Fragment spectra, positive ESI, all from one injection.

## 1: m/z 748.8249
strong (>30%): 748.8256 [C51H106NO+ precursor]
medium (5-30%): 356.3885 [C23H50NO+] 300.3258 [C19H42NO+] 272.2946 [C17H38NO+]
weak (<5%): 730.8165 [C51H104N+] 296.3310 [C20H42N+] 282.3153 [C19H40N+] 268.2998 [C18H38N+] 244.2633 [C15H34NO+] 184.0732
Identity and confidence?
Formula only (level 4): ion C51H106NO+; adduct uncertain. It comes off at 4371 s.

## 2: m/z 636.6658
strong (>30%): 618.6535 [C42H84NO+] 608.6694 [C41H86NO+] 576.6444 [C40H82N+] 370.4046 [C24H52NO+] 354.3731 [C23H48NO+] 314.3417 [C20H44NO+] 298.3106 [C19H40NO+]
medium (5-30%): 594.6562 [C40H84NO+] 352.3926 [C24H50N+] 296.3311 [C20H42N+]
What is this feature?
Ion C42H86NO2+, likely [M+H]+ of C42H85NO2; structure open. Estimated probability 0.94. It comes off at 4115 s.

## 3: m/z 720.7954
strong (>30%): 356.3884 [C23H50NO+]
medium (5-30%): 720.7964 [C49H102NO+ precursor] 702.7839 [C49H100N+] 380.4245 [C26H54N+] 352.3934 [C24H50N+] 338.3777 [C23H48N+] 184.0731
weak (<5%): 408.4561 [C28H58N+]
Annotation?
Precursor ion composition C49H102NO+; no structure assigned. It comes off at 4588 s.

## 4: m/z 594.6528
strong (>30%): 594.6566 [C40H84NO+ precursor] 356.3890 [C23H50NO+] 340.3940 [C23H50N+] 338.3782 [C23H48N+] 272.2950 [C17H38NO+]
medium (5-30%): 538.5914 [C36H76NO+] 352.3936 [C24H50N+] 300.3262 [C19H42NO+] 282.3158 [C19H40N+]
weak (<5%): 550.6292 [C38H80N+]
Which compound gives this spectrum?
Ion formula C40H84NO+; adduct and structure open. Class: Organonitrogen compounds. Estimated probability 0.97. It comes off at 4400 s.

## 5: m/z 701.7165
strong (>30%): 151.1480 [C11H19+] 137.1324 [C10H17+] 123.1169 [C9H15+] 113.0598 [C6H9O2+] 111.1169 [C8H15+] 109.1012 [C8H13+] 97.1013 [C7H13+] 95.0856 [C7H11+]
medium (5-30%): 155.1066 [C9H15O2+] 137.0959 [C9H13O+]
What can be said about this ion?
The ion is best explained as C48H93O2+. It comes off at 4154 s.

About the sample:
Sample origin: Homo sapiens
Instrument: LTQ Orbitrap Velos
Method: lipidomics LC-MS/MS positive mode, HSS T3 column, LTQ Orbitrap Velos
Material: primary human airway epithelial cells
Treatment: icMERS-CoV infection
Time: 36 h
Project: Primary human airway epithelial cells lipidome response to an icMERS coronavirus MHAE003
